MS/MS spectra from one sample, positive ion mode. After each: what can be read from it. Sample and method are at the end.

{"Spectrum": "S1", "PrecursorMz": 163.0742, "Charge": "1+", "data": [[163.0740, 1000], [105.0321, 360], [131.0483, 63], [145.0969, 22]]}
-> Assigned ions: 131.0483 C9H7O+, 105.0321 C7H5O+. Composition C10H11O2+; not identified further. May be an in-source fragment. RT 4.1 min.

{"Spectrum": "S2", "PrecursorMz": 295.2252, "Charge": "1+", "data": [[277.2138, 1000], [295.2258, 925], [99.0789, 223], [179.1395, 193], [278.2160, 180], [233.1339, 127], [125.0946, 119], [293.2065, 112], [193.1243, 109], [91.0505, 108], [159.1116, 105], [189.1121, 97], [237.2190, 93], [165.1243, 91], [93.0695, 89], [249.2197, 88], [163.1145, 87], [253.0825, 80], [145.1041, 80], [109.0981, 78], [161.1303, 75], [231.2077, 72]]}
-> Composition C18H31O3+; not identified further. Class: Fatty Acyls. RT 4.2 min.

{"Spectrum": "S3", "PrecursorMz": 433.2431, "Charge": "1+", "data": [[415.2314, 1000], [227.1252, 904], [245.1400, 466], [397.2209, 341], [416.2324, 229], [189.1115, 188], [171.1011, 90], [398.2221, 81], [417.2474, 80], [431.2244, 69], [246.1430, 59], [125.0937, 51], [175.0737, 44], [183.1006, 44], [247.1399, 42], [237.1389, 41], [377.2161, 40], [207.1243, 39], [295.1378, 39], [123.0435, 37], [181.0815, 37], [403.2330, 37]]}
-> Main product ions: 415.2314 C21H35O8+, 397.2209 C21H33O7+, 227.1252 C12H19O4+, 189.1115 C9H17O4+. Best ion formula, uncertain: C21H37O9+. RT 4.3 min.

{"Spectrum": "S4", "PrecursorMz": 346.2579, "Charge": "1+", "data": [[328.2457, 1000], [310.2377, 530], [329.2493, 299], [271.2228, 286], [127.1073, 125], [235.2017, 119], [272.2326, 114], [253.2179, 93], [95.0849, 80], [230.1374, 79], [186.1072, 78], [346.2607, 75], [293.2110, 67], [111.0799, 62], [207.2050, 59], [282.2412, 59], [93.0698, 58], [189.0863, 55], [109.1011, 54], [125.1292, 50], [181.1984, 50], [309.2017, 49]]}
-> Fragments: 328.2457 C18H34NO4+, 310.2377 C18H32NO3+, 95.0849 C7H11+. C18H36NO5+; most likely C18H35NO5 as [M+H]+. No structure assigned. Class: Carboxylic acids and derivatives. RT 4.4 min.
Chance of each structure for C18H35NO5 [M+H]+: CCCCCCC(O)C(O)CCCCCCCC(=O)NCC(=O)O (in silico) (5%); O=C(O)CNC(=O)CCCCCCCC(O)CCCCCCCO (in silico) (4%); O=C(O)CNC(=O)CCCCCCCCC(O)CCCCCCO (in silico) (4%); other (87%)

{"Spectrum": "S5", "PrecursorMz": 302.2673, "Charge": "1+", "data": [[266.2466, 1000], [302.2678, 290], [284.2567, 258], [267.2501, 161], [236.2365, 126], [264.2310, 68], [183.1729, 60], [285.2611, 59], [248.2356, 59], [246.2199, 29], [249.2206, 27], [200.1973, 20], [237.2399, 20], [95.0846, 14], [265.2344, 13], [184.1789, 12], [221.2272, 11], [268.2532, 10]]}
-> Composition C17H36NO3+; not identified further. RT 4.6 min.

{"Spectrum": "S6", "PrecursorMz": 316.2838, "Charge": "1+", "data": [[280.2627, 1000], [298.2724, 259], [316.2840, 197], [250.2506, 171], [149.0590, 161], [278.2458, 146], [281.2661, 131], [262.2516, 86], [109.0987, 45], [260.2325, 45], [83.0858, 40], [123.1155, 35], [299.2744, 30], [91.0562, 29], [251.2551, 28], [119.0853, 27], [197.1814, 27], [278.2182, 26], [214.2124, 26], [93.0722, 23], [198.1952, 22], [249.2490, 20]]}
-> Peaks explained: 298.2724 C18H36NO2+, 280.2627 C18H34NO+. Composition C18H38NO3+; not identified further. RT 4.8 min.

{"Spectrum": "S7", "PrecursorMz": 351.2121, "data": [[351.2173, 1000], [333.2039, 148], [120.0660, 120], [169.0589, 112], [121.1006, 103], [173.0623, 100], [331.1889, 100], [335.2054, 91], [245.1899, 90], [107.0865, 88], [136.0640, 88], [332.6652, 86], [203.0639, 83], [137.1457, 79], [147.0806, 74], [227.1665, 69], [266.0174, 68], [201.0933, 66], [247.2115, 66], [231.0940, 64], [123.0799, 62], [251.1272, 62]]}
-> No confident match or formula. RT 4.9 min.

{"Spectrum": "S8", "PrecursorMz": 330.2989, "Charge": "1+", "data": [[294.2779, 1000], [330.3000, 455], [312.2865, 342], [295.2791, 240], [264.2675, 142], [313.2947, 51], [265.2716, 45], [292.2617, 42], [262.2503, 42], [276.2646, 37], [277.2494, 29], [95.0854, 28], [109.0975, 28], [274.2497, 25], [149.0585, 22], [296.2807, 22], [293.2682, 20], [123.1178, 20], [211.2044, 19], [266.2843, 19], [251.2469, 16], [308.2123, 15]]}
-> Composition C19H40NO3+; not identified further. RT 5.1 min.

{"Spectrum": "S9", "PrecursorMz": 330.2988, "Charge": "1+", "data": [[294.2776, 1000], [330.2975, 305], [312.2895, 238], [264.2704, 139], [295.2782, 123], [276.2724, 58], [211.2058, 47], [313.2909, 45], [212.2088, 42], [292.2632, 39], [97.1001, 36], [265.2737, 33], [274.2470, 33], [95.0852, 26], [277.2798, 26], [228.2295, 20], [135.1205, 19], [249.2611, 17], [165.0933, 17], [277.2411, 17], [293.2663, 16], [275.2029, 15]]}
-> C19H40NO3+; most likely C19H39NO3 as [M+H]+. No structure assigned. RT 5.2 min.

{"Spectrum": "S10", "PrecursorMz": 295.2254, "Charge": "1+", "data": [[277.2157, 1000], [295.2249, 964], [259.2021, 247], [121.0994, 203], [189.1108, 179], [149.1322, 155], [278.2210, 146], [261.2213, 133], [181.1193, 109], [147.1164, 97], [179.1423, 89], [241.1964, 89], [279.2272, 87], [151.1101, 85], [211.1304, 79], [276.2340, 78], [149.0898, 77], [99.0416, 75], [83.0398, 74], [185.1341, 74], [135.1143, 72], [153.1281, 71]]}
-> Fragments: 277.2157 C18H29O2+, 259.2021 C18H27O+, 121.0994 C9H13+. Composition C18H31O3+; not identified further. RT 5.3 min.

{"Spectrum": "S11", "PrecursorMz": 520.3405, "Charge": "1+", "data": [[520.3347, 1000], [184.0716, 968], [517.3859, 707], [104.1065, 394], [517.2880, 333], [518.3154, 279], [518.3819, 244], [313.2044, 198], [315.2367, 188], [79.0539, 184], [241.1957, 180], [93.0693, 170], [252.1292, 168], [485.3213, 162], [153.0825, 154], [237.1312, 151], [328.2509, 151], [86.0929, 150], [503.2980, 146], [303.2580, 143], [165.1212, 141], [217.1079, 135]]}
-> Lipid: LPC 18:2 (C26H50NO7P, [M+H]+). RT 5.7 min.

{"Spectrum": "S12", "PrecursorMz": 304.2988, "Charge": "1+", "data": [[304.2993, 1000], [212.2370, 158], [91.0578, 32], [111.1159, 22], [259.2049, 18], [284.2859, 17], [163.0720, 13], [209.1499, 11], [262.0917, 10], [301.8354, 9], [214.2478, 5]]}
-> Main product ions: 212.2370 C14H30N+, 111.1159 C8H15+. Composition C21H38N+; not identified further. Class: Benzene and substituted derivatives. RT 5.8 min.

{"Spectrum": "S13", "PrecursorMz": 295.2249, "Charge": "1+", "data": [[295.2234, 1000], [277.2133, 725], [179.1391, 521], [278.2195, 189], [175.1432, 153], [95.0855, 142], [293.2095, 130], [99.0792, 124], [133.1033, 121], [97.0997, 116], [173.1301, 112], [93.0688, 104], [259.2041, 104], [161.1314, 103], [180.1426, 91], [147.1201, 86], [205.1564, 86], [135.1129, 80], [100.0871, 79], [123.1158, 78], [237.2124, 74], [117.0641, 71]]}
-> Composition C18H31O3+; not identified further. RT 6.1 min.

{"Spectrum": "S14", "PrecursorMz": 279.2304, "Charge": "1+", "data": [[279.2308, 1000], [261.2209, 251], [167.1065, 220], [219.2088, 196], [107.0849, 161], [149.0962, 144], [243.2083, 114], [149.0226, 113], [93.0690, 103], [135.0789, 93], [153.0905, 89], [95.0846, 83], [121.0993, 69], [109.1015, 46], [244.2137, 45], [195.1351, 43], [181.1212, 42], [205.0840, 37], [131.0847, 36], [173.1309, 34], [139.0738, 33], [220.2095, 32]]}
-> Composition C18H31O2+; not identified further. RT 6.3 min.

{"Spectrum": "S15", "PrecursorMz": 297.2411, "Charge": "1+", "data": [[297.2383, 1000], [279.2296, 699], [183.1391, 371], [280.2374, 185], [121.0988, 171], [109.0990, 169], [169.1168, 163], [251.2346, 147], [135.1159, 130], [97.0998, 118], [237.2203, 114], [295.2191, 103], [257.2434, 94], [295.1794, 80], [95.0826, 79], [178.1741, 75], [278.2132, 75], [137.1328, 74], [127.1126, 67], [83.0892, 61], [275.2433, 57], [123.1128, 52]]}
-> Composition C18H33O3+; not identified further. RT 6.4 min.

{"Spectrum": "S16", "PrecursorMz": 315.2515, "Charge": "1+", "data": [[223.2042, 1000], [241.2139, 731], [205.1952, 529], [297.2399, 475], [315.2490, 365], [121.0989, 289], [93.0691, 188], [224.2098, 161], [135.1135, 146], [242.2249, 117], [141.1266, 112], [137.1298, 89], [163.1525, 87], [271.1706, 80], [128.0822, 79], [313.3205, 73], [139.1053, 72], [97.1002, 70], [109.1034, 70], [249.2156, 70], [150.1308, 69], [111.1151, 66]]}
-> C18H35O4+; most likely C18H34O4 as [M+H]+. No structure assigned. Class: Glycerolipids. RT 6.5 min.

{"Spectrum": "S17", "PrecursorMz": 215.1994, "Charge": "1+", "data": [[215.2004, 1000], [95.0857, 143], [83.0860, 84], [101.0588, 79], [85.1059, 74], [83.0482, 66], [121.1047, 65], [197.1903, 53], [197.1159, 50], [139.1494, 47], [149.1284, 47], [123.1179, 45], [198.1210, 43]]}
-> Fragment formulas: 101.0588 C5H9O2+, 95.0857 C7H11+, 83.0860 C6H11+. Composition C13H27O2+; not identified further. RT 6.5 min.
Chance of each structure for C13H26O2 [M+H]+: CAI-1, CCCCCCCCCC(=O)C(O)CC (12%); 4-(3-hydroxybutyl)-3,3,5-trimethylcyclohexan-1-ol, CC(O)CCC1C(C)CC(O)CC1(C)C (3%); other (85%)

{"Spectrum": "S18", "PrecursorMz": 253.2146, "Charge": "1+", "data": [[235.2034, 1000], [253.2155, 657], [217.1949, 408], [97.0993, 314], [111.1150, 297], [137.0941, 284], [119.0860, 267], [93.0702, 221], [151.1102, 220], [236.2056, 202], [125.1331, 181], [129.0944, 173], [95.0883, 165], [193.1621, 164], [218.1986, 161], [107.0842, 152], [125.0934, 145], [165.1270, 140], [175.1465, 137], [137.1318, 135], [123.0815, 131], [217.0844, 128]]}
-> Fragment formulas: 235.2034 C16H27O+, 217.1949 C16H25+, 111.1150 C8H15+. Composition C16H29O2+; not identified further. RT 6.8 min.

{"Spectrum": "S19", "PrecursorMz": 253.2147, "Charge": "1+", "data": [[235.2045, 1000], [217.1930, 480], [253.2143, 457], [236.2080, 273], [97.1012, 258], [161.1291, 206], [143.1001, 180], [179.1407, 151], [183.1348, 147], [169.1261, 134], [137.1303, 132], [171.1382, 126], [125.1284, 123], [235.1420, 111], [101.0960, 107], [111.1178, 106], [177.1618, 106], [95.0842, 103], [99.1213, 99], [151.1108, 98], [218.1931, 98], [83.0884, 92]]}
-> Fragments: 235.2045 C16H27O+, 217.1930 C16H25+, 179.1407 C12H19O+, 171.1382 C10H19O2+, 101.0960 C6H13O+, 97.1012 C7H13+. Composition C16H29O2+; not identified further. RT 6.8 min.

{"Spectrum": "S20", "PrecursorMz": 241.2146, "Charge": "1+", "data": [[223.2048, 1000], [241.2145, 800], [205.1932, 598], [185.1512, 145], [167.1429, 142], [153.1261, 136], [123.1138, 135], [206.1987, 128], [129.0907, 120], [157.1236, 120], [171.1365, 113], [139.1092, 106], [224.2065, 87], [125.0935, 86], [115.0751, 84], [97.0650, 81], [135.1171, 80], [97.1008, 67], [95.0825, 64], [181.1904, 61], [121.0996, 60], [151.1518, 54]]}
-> C15H29O2+; most likely C15H28O2 as [M+H]+. No structure assigned. RT 6.9 min.

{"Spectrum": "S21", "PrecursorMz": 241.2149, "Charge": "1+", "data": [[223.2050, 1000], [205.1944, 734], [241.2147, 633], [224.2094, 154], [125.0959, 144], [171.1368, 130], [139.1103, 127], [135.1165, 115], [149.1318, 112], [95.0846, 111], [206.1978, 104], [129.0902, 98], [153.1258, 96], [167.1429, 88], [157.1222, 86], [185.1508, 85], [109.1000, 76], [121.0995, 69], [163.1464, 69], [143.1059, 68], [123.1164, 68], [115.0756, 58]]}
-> C15H29O2+; most likely C15H28O2 as [M+H]+. No structure assigned. RT 6.9 min.

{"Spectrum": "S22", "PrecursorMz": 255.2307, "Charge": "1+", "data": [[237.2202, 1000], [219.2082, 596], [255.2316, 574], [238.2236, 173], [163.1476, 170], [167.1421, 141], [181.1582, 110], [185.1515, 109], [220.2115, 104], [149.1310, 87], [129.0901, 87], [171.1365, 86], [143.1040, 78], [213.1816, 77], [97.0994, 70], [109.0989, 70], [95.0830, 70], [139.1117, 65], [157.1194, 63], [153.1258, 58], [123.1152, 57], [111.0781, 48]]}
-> Composition C16H31O2+; not identified further. RT 7.2 min.

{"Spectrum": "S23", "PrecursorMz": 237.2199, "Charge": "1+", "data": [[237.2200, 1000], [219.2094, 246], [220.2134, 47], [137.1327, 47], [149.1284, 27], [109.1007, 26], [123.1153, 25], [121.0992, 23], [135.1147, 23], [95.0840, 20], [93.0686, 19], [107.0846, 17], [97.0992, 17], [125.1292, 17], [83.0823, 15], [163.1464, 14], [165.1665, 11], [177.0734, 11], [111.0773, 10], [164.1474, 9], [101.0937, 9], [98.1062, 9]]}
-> Composition C16H29O+; not identified further. RT 7.3 min.

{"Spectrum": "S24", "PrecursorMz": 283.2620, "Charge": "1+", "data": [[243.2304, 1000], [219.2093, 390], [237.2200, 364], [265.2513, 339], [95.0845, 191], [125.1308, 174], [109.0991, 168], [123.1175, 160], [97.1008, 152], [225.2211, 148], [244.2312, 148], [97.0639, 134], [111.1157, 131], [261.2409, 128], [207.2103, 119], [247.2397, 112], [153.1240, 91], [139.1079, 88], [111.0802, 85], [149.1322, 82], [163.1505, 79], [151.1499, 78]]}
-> Composition C18H35O2+; not identified further. Class: Fatty Acyls. RT 7.3 min.

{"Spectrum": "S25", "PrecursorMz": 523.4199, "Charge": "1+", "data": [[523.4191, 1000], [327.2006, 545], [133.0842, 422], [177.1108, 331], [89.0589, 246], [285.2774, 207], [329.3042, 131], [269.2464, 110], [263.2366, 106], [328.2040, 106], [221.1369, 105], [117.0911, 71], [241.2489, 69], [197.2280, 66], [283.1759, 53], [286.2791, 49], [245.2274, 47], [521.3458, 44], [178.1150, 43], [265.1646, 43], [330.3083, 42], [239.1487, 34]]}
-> Main product ions: 329.3042 C20H41O3+, 327.2006 C14H31O8+, 285.2774 C18H37O2+, 269.2464 C17H33O2+. C28H59O8+; most likely C28H58O8 as [M+H]+. No structure assigned. Class: Organooxygen compounds. RT 7.4 min.
Chance of each structure for C28H58O8 [M+H]+: CCCCCCCCCCCCCCOCCOCCOCCOCCOCCOCCOCCO (45%); other (55%)

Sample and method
Sample origin: Homo sapiens
Acquired on: maXis
Preparation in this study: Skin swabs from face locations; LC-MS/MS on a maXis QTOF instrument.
Time: day 1, 0 hours after first use
Material: facial skin swab
Treatment: Colgate facial cleanser
Title: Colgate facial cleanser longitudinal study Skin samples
Tags: Facial cleanser, skin, temporal
Accession: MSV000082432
